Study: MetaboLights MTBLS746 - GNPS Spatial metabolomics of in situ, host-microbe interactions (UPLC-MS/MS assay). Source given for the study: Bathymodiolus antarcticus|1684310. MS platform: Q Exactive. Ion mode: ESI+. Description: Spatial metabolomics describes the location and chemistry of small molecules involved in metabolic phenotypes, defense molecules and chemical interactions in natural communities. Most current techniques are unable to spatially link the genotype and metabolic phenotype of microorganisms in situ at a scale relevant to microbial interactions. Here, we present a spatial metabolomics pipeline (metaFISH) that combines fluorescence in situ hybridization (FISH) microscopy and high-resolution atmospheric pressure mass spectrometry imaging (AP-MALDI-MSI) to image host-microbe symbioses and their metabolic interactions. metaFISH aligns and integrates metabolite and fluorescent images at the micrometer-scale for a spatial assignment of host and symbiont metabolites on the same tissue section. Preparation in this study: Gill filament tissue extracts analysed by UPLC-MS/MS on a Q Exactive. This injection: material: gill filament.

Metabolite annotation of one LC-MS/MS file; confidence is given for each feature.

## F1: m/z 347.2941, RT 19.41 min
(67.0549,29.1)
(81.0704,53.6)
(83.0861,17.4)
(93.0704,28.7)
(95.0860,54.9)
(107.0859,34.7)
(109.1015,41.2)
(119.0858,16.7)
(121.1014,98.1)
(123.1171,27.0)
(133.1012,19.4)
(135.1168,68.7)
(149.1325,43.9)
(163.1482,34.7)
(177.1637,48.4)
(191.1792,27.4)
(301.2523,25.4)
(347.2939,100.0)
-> Assigned ions: 135.1168 C10H15+, 95.0860 C7H11+, 81.0704 C6H9+. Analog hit: Lithocholic acid | CC(CCC(=O)O)C1CCC2C3CCC4CC(O)CCC4(C)C3CCC12C | [M+H-H2O]+ | delta -12.0000 | -C. (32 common, 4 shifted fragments) Ion formula C23H39O2+. Treat the relationship as a lead only.

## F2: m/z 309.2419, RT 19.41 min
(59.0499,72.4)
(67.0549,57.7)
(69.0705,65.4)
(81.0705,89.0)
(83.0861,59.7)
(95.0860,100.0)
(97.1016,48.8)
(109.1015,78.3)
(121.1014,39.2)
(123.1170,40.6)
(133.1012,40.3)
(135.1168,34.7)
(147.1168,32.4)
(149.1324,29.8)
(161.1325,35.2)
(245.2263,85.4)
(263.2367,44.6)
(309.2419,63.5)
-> Assigned ions: 245.2263 C18H29+, 95.0860 C7H11+, 81.0705 C6H9+. The ion is C19H33O3+. Estimated probability 1.00.

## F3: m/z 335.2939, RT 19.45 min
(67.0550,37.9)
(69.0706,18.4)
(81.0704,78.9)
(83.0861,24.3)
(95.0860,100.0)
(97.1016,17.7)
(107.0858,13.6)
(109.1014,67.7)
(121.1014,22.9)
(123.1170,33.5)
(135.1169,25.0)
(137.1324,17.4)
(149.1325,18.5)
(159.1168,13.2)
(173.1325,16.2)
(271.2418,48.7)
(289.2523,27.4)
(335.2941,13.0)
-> Main product ions: 109.1014 C8H13+, 95.0860 C7H11+, 81.0704 C6H9+. The ion is C22H39O2+. Estimated probability 1.00.

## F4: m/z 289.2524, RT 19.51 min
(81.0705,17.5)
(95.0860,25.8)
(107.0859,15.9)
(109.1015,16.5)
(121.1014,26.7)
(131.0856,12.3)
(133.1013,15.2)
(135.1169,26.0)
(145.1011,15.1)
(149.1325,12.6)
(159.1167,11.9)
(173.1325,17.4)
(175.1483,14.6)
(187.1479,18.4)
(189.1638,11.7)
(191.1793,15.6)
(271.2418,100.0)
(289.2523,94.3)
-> Main product ions: 271.2418 C20H31+, 135.1169 C10H15+, 95.0860 C7H11+. The ion is C20H33O+. Likely class: Fatty Acyls. Estimated probability 1.00. Co-elutes with F3, which gives this ion as a fragment: possibly formed in the source.

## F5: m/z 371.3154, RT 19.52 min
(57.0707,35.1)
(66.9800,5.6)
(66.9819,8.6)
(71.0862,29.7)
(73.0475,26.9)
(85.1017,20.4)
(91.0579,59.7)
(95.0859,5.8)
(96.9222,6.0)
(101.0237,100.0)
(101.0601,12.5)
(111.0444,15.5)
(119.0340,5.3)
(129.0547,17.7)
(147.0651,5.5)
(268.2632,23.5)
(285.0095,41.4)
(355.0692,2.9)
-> Main product ions: 101.0237 C4H5O3+, 71.0862 C5H11+, 57.0707 C4H9+. Ion C22H43O4+, likely [M+H]+ of C22H42O4; structure open. Likely class: Fatty Acyls. Estimated probability 0.97.
Ranked candidates for C22H42O4 [M+H]+: 4-octadecoxy-4-oxobutanoic acid, CCCCCCCCCCCCCCCCCCOC(=O)CCC(=O)O 11%; 1-O-ethyl 4-O-hexadecyl butanedioate, CCCCCCCCCCCCCCCCOC(=O)CCC(=O)OCC 7%; something else 82%

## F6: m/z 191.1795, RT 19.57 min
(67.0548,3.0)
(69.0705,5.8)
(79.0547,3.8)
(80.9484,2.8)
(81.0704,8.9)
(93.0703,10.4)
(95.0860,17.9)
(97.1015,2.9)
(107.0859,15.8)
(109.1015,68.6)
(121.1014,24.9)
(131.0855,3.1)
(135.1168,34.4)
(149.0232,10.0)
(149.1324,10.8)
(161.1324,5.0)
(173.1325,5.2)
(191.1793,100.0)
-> Assigned ions: 135.1168 C10H15+, 109.1015 C8H13+, 95.0860 C7H11+. The ion is C14H23+. Estimated probability 1.00. Possibly an in-source product of F4.

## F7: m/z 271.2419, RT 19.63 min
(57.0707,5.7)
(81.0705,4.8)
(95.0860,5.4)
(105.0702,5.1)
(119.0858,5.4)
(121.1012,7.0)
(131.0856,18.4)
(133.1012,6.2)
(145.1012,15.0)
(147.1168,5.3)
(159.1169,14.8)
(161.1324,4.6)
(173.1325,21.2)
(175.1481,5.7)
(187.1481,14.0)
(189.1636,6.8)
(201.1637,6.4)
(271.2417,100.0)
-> Main product ions: 173.1325 C13H17+, 159.1169 C12H15+, 145.1012 C11H13+, 131.0856 C10H11+. The ion is C20H31+. Estimated probability 1.00.

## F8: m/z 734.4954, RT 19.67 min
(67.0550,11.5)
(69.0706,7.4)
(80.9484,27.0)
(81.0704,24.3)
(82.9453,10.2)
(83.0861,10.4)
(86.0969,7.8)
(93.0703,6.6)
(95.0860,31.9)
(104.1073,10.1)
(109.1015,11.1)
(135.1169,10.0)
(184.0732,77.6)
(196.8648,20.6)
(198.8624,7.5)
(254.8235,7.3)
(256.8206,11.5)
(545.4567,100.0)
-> Fragment formulas: 545.4567 C35H61O4+, 184.0732 C5H15NO4P+, 95.0860 C7H11+. Tentative composition C38H73NO10P+. Likely class: Glycerophospholipids. Estimated probability 0.74.
